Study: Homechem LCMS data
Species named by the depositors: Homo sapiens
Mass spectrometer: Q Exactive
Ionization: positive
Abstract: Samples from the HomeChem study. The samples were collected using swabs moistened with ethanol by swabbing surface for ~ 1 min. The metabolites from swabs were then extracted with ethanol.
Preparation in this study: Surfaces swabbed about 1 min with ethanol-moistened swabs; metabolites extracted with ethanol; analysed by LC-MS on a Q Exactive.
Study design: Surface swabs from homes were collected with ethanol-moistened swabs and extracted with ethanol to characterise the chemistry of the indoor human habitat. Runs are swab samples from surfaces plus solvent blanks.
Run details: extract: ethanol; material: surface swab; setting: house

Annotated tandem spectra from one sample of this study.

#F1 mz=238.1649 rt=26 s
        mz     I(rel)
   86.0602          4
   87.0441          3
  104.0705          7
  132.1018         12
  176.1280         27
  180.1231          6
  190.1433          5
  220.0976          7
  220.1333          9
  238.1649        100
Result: The ion is C10H24NO5+.

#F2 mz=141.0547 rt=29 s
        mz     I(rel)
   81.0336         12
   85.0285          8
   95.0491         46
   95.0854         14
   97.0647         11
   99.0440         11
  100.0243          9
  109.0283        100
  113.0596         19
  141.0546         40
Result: The ion is C7H9O3+.

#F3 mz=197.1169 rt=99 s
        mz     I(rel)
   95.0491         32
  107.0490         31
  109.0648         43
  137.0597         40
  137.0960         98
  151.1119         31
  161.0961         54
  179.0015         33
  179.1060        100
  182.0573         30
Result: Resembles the [M+H-H2O]+ spectrum of 3-hydroxy-4-decenoic acid (CCCCCC=CC(O)CC(=O)O, m/z 169.1223); the precursor differs by +CO. That gives C11H17O3+. Treat the relationship as a lead only.

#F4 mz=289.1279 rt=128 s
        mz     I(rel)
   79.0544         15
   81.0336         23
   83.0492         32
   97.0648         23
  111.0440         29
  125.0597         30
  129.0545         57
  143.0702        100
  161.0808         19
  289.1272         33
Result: The ion is C13H21O7+.

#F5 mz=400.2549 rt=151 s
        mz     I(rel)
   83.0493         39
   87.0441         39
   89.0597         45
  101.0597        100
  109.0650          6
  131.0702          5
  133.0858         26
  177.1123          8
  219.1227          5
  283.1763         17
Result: C17H38NO9+; most likely C17H34O9 as [M+NH4]+. No structure assigned.

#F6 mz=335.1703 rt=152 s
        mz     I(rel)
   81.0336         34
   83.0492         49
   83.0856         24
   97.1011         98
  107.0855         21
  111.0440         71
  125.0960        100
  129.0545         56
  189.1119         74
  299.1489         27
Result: C15H27O8+; most likely C15H26O8 as [M+H]+. No structure assigned.

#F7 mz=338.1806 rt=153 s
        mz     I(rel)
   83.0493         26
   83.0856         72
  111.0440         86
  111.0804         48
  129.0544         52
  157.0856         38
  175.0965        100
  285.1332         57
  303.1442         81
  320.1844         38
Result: C14H28NO8+; most likely C14H24O8 as [M+NH4]+. No structure assigned.

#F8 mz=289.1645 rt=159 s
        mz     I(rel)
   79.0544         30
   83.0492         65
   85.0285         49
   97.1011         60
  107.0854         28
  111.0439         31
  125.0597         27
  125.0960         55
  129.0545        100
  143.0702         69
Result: The ion is C14H25O6+.

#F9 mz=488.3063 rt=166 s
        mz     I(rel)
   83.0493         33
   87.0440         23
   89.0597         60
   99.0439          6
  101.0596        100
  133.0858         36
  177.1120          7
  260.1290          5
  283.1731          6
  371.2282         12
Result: C21H46NO11+; most likely C21H42O11 as [M+NH4]+. No structure assigned.

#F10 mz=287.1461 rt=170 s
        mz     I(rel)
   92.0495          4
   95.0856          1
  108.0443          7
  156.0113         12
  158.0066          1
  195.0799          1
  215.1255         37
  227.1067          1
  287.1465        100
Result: C12H24NaO6+; most likely C12H24O6 as [M+Na]+. No structure assigned. Likely class: Carboxylic acids and derivatives.
Candidates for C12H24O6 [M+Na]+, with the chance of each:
  0.49 3-[2-[2-(2-propoxyethoxy)ethoxy]ethoxy]propanoic acid, CCCOCCOCCOCCOCCC(=O)O
  0.03 CC(C)OCCOCCOCCOCCC(=O)O
  0.03 CC(O)COC(C)COC(C)COC(C)C(=O)O (in silico)
  0.45 something else

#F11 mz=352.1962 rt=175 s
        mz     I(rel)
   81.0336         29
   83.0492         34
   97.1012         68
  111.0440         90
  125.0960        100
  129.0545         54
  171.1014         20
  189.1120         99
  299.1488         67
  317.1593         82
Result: C15H30NO8+; most likely C15H26O8 as [M+NH4]+. No structure assigned.

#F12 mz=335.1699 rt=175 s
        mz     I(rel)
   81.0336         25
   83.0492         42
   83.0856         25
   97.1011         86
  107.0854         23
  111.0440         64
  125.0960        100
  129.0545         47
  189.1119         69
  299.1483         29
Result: C15H27O8+; most likely C15H26O8 as [M+H]+. No structure assigned.

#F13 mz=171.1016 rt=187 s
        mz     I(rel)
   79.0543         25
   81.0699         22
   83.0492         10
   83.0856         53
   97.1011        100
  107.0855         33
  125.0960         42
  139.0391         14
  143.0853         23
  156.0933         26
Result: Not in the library, but it fragments like Terrein (CCCC1CC(=O)C(=O)C1=O) offset by +16.0313 = +CH4. Ion C9H15O3+, neutral C9H14O3. Treat the relationship as a lead only.

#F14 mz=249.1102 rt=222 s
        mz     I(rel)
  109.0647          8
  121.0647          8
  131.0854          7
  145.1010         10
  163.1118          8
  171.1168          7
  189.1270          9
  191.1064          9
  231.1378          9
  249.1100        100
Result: C12H18NaO4+; most likely C12H18O4 as [M+Na]+. No structure assigned. Another ion of the same compound would help confirm this.

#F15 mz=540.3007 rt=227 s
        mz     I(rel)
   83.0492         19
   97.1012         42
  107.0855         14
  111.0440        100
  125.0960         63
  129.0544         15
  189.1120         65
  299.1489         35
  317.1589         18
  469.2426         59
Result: C24H46NO12+; most likely C24H42O12 as [M+NH4]+. No structure assigned.
Candidates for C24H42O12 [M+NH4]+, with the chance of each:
  0.15 O=C(O)CCCCCCCC(=O)OCC(O)C(O)C(O)C(O)COC(=O)CCCCCCCC(=O)O (in silico)
  0.85 something else

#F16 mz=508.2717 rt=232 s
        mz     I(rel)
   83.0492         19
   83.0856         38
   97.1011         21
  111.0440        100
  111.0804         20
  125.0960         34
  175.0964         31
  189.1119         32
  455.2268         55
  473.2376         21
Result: C23H42NO11+; most likely C23H38O11 as [M+NH4]+. No structure assigned. Likely class: Carboxylic acids and derivatives.

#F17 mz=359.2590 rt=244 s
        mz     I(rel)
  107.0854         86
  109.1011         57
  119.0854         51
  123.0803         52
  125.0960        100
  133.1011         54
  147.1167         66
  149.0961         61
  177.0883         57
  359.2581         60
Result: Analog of Trestolone (CC1CC2=CC(=O)CCC2C2CCC3(C)C(O)CCC3C12); mass difference +70.0419, +C4H6O. Ion C23H35O3+, neutral C23H34O3. Treat the relationship as a lead only.

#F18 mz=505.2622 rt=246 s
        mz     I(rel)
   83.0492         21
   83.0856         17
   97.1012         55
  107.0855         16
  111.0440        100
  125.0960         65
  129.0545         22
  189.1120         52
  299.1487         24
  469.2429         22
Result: C24H41O11+; most likely C24H40O11 as [M+H]+. No structure assigned.

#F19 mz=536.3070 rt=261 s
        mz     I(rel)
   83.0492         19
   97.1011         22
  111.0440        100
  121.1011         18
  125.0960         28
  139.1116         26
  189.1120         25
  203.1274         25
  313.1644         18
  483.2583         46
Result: C25H46NO11+; most likely C25H42O11 as [M+NH4]+. No structure assigned.

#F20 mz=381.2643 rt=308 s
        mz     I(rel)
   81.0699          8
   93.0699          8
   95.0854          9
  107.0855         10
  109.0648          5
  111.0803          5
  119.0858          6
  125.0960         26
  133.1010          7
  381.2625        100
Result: Level 3: related to the [M+H]+ ion of Sterebin A, CC(=O)C=CC1C(C)(O)C(O)C(O)C2C(C)(C)CCCC21C, with +C4H6O (+70.0419 Da). Formula C22H36O5, [M+H]+. The link is tentative.
